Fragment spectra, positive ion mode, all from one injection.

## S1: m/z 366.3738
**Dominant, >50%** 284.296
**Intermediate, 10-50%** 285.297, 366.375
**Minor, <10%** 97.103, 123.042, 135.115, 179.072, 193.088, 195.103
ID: Ion C24H48NO+, likely [M+H]+ of C24H47NO; structure open. Retention 10.1 min.
Possible structures for C24H47NO [M+H]+ (probability): N-cyclohexyloctadecanamide, CCCCCCCCCCCCCCCCCC(=O)NC1CCCCC1, p=36% | other, p=64%

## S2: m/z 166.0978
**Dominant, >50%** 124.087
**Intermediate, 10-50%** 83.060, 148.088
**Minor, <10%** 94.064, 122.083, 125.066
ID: Ion C8H12N3O+, likely [M+H]+ of C8H11N3O; structure open. Likely class: Organonitrogen compounds. Retention 13.0 min.
Possible structures for C8H11N3O [M+H]+ (probability): N-(4,6-dimethylpyrimidin-2-yl)acetamide, CC(=O)Nc1nc(C)cc(C)n1, p=5% | N-(2,5-dimethylpyrimidin-4-yl)acetamide, CC(=O)Nc1nc(C)ncc1C (in silico), p=5% | other, p=90%

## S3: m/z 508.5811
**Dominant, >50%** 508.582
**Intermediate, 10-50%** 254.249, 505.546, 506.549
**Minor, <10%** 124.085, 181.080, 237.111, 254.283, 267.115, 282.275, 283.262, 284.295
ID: No annotation. Retention 11.0 min.

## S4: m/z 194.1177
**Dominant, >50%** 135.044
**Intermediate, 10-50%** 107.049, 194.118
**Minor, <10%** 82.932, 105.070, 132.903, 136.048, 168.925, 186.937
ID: Composition C11H16NO2+; not identified further. Retention 0.2 min.
Possible structures (probability): (4-carboxyphenyl)methyl-trimethylazanium, C[N+](C)(C)Cc1ccc(C(=O)O)cc1 as [M]+, p=14% | 2-phenyl-2-(trimethylazaniumyl)acetate, C[N+](C)(C)C(C(=O)[O-])c1ccccc1 as [M+H]+, p=3% | C[N+](C)(C)CC(=O)c1ccc(O)cc1 as [M]+ (in silico), p=3% | other, p=80%

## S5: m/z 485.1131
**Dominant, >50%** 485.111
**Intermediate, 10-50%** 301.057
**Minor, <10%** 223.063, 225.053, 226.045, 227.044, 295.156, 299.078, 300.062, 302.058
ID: Composition C23H21F3N2NaO3S+; not identified further. This ion alone may not settle the call. Retention 8.3 min.

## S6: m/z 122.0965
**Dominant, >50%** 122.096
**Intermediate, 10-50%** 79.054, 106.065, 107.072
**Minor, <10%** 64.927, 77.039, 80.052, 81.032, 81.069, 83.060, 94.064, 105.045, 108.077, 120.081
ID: Peaks explained: 106.065 C7H8N+, 94.064 C6H8N+, 81.069 C6H9+, 79.054 C6H7+, 77.039 C6H5+. Ion C8H12N+, likely [M+H]+ of C8H11N; structure open. Retention 13.1 min.
Possible structures for C8H11N [M+H]+ (probability): 2,4,6-Trimethylpyridine, Cc1cc(C)nc(C)c1, p=21% | 3,5-Xylidine, Cc1cc(C)cc(N)c1, p=4% | 2,3-Xylidine, Cc1cccc(N)c1C, p=3% | 2,4-Dimethylaniline, Cc1ccc(N)c(C)c1, p=3% | other, p=69%

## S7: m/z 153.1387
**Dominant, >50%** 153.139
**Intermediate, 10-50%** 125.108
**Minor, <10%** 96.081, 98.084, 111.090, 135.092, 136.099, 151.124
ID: Assigned ions: 125.108 C7H13N2+, 96.081 C6H10N+. Composition C9H17N2+; not identified further. Likely class: Azepanes. Retention 13.0 min.

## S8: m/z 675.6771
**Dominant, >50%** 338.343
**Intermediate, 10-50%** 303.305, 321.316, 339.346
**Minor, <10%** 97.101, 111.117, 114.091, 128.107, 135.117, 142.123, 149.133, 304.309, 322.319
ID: Assigned ions: 338.343 C22H44NO+, 321.316 C22H41O+, 303.305 C22H39+. Composition C44H87N2O2+; not identified further. Likely class: Fatty Acyls. Retention 9.7 min.

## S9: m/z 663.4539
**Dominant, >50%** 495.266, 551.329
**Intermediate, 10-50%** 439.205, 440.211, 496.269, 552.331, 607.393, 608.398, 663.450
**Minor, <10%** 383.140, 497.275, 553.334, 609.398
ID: C42H63O4P, seen as [M+H]+. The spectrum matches Tris(2,4-di-tert-butylphenyl)phosphate, c1(OP(=O)(Oc2ccc(C(C)(C)C)cc2C(C)(C)C)Oc2ccc(C(C)(C)C)cc2C(C)(C)C)ccc(C(C)(C)C)cc1C(C)(C)C (MSI level 2). Class: Organic acids and derivatives > Organic phosphoric acids and derivatives. Retention 11.7 min.

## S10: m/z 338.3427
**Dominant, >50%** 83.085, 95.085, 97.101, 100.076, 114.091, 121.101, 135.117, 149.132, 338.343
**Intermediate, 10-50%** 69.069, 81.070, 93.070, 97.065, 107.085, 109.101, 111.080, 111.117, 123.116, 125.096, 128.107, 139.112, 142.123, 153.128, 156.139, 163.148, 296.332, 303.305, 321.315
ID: Composition C22H44NO+; not identified further. Likely class: Fatty Acyls. Retention 9.7 min.

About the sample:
Instrument: maXis
Run type: blank
Method: C18 reverse phase, positive ESI, Bruker maXis Impact HD
Title: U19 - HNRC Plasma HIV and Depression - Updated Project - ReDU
